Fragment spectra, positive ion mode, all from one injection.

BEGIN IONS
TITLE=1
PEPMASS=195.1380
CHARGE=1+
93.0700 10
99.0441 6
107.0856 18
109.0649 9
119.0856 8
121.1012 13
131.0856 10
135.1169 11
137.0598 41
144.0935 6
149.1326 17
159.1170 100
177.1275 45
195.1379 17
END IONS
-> Main product ions: 177.1275 C12H17O+, 159.1170 C12H15+, 149.1326 C11H17+, 137.0598 C8H9O2+, 121.1012 C9H13+, 107.0856 C8H11+. Ion formula C12H19O2+; adduct and structure open. Estimated probability 1.00. tR 5.9 min.

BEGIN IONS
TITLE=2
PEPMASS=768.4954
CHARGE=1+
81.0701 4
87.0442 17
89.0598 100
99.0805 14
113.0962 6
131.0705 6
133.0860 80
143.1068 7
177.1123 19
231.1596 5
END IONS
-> Likely formula C34H70O17 ([M+NH4]+, ion C34H74NO17+). Estimated probability 0.92. tR 6.0 min.
Possible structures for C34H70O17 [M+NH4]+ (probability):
- CCC(CO)(COCCOCCOCCOCCOCCOCCOCCO)COCCOCCOCCOCCOCCOCCOCCO (in silico): 0.07
- CCC(COCCOCCOCCOCCO)(COCCOCCOCCOCCOCCO)COCCOCCOCCOCCOCCO (in silico): 0.04
- not listed: 0.89

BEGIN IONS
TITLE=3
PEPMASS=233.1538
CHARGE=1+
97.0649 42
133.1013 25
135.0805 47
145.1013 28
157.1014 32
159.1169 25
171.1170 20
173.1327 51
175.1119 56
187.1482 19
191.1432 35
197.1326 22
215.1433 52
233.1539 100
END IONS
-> Fragments: 215.1433 C15H19O+, 175.1119 C12H15O+, 173.1327 C13H17+, 135.0805 C9H11O+. Ion formula C15H21O2+; adduct and structure open. Estimated probability 1.00. tR 6.0 min.

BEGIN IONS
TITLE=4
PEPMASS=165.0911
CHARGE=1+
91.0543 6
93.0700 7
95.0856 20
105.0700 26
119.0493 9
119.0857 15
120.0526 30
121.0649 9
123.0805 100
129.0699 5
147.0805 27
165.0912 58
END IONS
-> Ion formula C10H13O2+; adduct and structure open. Estimated probability 1.00. tR 6.0 min.

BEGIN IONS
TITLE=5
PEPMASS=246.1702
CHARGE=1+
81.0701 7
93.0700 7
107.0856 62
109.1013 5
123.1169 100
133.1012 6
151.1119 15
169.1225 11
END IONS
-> Ion formula C12H24NO4+; adduct and structure open. Estimated probability 1.00. tR 6.0 min.

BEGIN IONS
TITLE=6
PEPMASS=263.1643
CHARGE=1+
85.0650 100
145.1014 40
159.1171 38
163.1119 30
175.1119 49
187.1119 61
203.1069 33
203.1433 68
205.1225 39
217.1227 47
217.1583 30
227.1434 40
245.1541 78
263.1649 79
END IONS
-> Ion formula C16H23O3+; adduct and structure open. Estimated probability 1.00. tR 6.0 min.

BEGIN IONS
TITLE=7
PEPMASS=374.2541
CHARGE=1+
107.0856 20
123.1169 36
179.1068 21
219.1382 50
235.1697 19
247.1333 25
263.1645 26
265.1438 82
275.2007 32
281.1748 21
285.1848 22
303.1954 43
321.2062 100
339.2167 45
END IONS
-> Fragments: 339.2167 C19H31O5+, 321.2062 C19H29O4+, 303.1954 C19H27O3+, 275.2007 C18H27O2+, 263.1645 C16H23O3+, 123.1169 C9H15+. Likely formula C19H32O6 ([M+NH4]+, ion C19H36NO6+). Estimated probability 0.97. tR 6.0 min.

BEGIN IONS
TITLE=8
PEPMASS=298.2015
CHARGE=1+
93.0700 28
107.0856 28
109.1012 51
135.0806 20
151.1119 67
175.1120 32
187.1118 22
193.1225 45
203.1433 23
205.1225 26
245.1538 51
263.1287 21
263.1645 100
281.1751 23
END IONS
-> Ion formula C16H28NO4+; adduct and structure open. Estimated probability 1.00. tR 6.0 min.

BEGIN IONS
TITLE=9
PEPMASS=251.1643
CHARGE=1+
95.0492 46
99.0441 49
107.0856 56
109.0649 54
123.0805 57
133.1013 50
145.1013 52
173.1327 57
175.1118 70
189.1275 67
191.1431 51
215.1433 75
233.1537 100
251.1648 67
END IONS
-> Likely formula C15H22O3 ([M+H]+, ion C15H23O3+). Estimated probability 0.93. tR 6.0 min.

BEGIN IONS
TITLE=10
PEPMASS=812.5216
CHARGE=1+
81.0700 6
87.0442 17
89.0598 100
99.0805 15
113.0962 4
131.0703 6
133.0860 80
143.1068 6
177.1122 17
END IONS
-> Likely formula C36H74O18 ([M+NH4]+, ion C36H78NO18+). Estimated probability 0.91. tR 6.1 min.
Possible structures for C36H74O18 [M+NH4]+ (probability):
- CCC(COCCOCCOCCOCCOCCO)(COCCOCCOCCOCCOCCO)COCCOCCOCCOCCOCCO: 0.30
- CCC(COCCOCCOCCOCCO)(COCCOCCOCCOCCO)COCCOCCOCCOCCOCCOCCOCCO (in silico): 0.05
- CCC(CO)(COCCOCCOCCOCCOCCOCCOCCO)COCCOCCOCCOCCOCCOCCOCCOCCO (in silico): 0.04
- not listed: 0.61

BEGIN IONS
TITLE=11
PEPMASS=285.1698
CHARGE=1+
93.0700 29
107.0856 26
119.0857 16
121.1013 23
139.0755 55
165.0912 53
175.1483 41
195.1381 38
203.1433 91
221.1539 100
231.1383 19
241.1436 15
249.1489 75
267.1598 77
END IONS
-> Main product ions: 221.1539 C14H21O2+, 203.1433 C14H19O+. Ion formula C15H25O5+; adduct and structure open. Estimated probability 1.00. tR 6.1 min.

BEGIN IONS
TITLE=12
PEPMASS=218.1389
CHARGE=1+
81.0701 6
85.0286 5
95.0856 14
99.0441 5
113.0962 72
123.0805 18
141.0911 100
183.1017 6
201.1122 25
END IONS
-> Ion formula C10H20NO4+; adduct and structure open. Estimated probability 1.00. tR 6.1 min.

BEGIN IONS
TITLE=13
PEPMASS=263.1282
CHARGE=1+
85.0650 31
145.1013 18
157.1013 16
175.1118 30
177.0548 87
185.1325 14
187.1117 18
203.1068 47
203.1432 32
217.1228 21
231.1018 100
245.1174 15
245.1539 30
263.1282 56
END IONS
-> Ion formula C15H19O4+; adduct and structure open. Estimated probability 1.00. tR 6.1 min.

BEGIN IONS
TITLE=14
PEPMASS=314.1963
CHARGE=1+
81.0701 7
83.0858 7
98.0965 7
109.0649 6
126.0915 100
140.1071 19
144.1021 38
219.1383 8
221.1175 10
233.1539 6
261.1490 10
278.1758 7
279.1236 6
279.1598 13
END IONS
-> Ion formula C16H28NO5+; adduct and structure open. Estimated probability 0.97. tR 6.2 min.

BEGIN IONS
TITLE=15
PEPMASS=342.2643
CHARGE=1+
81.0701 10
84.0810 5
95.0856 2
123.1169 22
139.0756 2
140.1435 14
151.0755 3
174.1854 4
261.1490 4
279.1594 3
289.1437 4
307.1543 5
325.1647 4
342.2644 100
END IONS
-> Assigned ions: 140.1435 C9H18N+, 123.1169 C9H15+, 81.0701 C6H9+. Ion formula C19H36NO4+; adduct and structure open. Likely class: Fatty Acyls. Estimated probability 1.00. tR 6.2 min.

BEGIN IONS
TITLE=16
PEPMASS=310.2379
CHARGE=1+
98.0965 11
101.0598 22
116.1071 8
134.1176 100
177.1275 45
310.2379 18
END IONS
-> Fragments: 177.1275 C12H17O+, 134.1176 C6H16NO2+. Likely formula C18H31NO3 ([M+H]+, ion C18H32NO3+). Likely class: Benzene and substituted derivatives. Estimated probability 0.95. tR 6.2 min.

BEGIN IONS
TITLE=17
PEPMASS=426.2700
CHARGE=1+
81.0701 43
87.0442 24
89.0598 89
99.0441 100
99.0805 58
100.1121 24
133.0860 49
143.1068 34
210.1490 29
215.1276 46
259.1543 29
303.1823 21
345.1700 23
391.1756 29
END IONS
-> Fragments: 133.0860 C6H13O3+, 99.0805 C6H11O+, 99.0441 C5H7O2+, 89.0598 C4H9O2+. Ion formula C19H40NO9+; adduct and structure open. Estimated probability 0.97. tR 6.3 min.

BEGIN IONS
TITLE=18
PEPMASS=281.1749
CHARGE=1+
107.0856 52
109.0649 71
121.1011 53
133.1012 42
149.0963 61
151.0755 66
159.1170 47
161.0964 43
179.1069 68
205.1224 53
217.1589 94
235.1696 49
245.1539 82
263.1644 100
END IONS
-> Ion formula C16H25O4+; adduct and structure open. Estimated probability 1.00. tR 6.3 min.

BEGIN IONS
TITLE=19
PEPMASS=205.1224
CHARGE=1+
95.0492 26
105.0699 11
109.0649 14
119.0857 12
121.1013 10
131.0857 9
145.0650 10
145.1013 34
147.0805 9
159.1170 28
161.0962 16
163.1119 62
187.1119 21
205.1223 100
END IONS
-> Ion formula C13H17O2+; adduct and structure open. Estimated probability 1.00. tR 6.3 min.

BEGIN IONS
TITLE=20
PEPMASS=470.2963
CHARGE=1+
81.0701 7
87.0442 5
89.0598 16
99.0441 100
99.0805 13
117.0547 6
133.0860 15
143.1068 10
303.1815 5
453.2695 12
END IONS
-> Likely formula C21H40O10 ([M+NH4]+, ion C21H44NO10+). Estimated probability 0.98. tR 6.3 min.

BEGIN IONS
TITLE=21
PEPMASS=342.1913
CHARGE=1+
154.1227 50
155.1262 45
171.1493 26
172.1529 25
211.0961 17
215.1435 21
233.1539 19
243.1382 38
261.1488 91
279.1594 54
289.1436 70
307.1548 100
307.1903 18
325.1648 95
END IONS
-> Ion formula C17H28NO6+; adduct and structure open. Estimated probability 1.00. tR 6.3 min.

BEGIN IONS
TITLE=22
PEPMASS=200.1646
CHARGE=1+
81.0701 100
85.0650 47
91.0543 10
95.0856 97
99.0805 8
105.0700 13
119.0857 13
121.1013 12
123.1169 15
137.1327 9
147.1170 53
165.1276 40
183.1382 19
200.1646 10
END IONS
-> Ion formula C11H22NO2+; adduct and structure open. Estimated probability 0.96. tR 6.4 min.

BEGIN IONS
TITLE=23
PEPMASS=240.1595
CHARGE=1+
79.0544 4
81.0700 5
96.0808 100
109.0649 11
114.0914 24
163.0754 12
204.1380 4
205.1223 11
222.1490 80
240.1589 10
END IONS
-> Ion formula C13H22NO3+; adduct and structure open. Estimated probability 1.00. tR 6.4 min.

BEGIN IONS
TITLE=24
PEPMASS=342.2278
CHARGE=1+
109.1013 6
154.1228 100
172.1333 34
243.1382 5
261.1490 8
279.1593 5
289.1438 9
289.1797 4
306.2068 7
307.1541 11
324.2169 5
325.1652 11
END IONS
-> Fragment formulas: 306.2068 C18H28NO3+, 279.1593 C16H23O4+, 261.1490 C16H21O3+, 172.1333 C9H18NO2+, 154.1228 C9H16NO+, 109.1013 C8H13+. Likely formula C18H31NO5 ([M+H]+, ion C18H32NO5+). Estimated probability 0.90. tR 6.4 min.

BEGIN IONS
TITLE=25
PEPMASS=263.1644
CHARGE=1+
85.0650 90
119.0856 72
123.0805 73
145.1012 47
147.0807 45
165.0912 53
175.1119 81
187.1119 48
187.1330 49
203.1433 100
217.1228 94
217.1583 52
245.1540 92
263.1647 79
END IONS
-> Ion formula C16H23O3+; adduct and structure open. Estimated probability 1.00. tR 6.4 min.

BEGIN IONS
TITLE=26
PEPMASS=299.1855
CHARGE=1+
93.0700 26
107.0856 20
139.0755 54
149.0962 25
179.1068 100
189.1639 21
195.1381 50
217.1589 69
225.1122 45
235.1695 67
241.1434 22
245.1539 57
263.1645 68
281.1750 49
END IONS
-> Ion formula C16H27O5+; adduct and structure open. Estimated probability 0.99. tR 6.4 min.

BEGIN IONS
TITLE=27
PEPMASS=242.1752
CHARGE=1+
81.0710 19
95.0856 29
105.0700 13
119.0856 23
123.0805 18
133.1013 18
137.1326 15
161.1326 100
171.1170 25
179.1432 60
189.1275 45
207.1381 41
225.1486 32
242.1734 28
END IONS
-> Ion formula C13H24NO3+; adduct and structure open. Estimated probability 0.99. tR 6.5 min.

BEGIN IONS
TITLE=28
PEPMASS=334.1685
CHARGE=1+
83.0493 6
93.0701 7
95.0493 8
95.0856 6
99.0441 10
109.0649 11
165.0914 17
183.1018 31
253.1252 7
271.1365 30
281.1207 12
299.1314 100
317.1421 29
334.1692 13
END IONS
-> Likely formula C15H24O5S ([M+NH4]+, ion C15H28NO5S+). Estimated probability 0.96. tR 6.5 min.

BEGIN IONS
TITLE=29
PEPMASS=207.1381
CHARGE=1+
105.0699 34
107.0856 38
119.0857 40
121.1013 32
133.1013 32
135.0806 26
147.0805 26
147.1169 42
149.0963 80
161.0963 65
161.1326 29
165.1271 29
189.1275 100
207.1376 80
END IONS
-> Fragment formulas: 189.1275 C13H17O+, 161.0963 C11H13O+, 149.0963 C10H13O+, 147.1169 C11H15+, 119.0857 C9H11+, 107.0856 C8H11+. Ion formula C13H19O2+; adduct and structure open. Estimated probability 1.00. tR 6.5 min.

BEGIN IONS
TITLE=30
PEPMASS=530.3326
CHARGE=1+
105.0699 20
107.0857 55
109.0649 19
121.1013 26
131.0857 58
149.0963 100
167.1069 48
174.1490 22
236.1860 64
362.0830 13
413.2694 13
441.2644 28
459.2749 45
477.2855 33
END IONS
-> Fragment formulas: 236.1860 C11H26NO4+, 149.0963 C10H13O+, 131.0857 C10H11+, 107.0857 C8H11+. Ion formula C27H48NO9+; adduct and structure open. Estimated probability 0.96. tR 6.5 min.

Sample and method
Source given for the study: environmental samples
Instrument: Q Exactive
Study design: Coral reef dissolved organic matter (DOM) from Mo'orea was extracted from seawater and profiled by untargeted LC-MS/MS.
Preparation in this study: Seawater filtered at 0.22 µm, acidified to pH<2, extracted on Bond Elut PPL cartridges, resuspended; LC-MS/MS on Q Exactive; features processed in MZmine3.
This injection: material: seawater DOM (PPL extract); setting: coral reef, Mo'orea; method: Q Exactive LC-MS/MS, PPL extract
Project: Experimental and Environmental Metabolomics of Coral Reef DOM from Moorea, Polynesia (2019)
